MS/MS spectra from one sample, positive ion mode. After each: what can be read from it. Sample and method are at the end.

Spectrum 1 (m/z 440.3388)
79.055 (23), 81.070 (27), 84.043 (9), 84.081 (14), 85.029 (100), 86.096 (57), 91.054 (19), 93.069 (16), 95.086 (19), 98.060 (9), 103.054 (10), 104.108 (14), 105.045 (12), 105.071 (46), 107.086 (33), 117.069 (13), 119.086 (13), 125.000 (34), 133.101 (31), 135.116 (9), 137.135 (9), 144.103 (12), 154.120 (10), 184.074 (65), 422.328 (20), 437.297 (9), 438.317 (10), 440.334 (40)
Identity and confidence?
Fragments are those of a acylcarnitine. Mass fits CAR 18:2;O, C25H45NO5, as [M+H]+. The places of the oxygens and of any double bond are not determined. RT = 189 s.
Peak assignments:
  79.055 = C6H7+
  81.070 = C6H9+
  84.043 = C4H6NO+
  84.081 = C5H10N+
  85.029 = C4H5O2+
  86.096 = C5H12N+
  91.054 = C7H7+
  93.069 = C7H9+
  95.086 = C7H11+
  98.060 = C5H8NO+
  103.054 = C8H7+
  104.108 = C5H14NO+
  105.071 = C8H9+
  107.086 = C8H11+
  117.069 = C9H9+
  119.086 = C9H11+
  133.101 = C10H13+
  135.116 = C10H15+
  144.103 = C7H14NO2+
  422.328 = C25H44NO4+ loss of H2O
  440.334 = C25H46NO5+ (precursor)

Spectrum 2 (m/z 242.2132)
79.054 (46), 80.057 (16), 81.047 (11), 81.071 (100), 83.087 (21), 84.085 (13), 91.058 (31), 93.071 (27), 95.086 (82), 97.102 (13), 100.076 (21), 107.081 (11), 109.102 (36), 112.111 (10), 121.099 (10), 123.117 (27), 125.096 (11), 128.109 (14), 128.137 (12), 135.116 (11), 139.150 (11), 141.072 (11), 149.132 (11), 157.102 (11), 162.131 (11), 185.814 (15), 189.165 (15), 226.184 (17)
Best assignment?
Ion formula C14H28NO2+; adduct and structure open. Estimated probability 0.94. RT = 196 s.
Peak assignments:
  79.054 = C6H7+
  81.071 = C6H9+
  83.087 = C6H11+
  93.071 = C7H9+
  95.086 = C7H11+
  97.102 = C7H13+
  100.076 = C5H10NO+
  109.102 = C8H13+
  112.111 = C7H14N+
  123.117 = C9H15+
  125.096 = C8H13O+
  128.109 = C7H14NO+
  139.150 = C10H19+
  149.132 = C11H17+ loss of C3H11NO2
  189.165 = C14H21+ loss of 2 H2O + NH3

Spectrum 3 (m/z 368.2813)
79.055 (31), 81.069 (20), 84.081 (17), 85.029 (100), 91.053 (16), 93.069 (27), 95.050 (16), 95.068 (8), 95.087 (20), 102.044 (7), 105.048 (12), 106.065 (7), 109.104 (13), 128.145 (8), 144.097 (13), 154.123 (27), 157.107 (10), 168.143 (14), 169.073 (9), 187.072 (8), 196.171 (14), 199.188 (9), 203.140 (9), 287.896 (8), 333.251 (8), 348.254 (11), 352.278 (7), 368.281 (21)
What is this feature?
Ion formula C21H38NO4+; adduct and structure open. Class: Fatty Acyls. Estimated probability 0.93. RT = 191 s.
Peak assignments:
  79.055 = C6H7+
  81.069 = C6H9+
  84.081 = C5H10N+
  85.029 = C4H5O2+
  91.053 = C7H7+
  93.069 = C7H9+
  95.050 = C6H7O+
  95.087 = C7H11+
  106.065 = C7H8N+
  128.145 = C8H18N+
  154.123 = C9H16NO+
  196.171 = C12H22NO+
  368.281 = C21H38NO4+ (precursor)

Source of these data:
Sample origin: Mus musculus
Acquired on: maXis
Sample metadata: material: footpad tissue
Dataset: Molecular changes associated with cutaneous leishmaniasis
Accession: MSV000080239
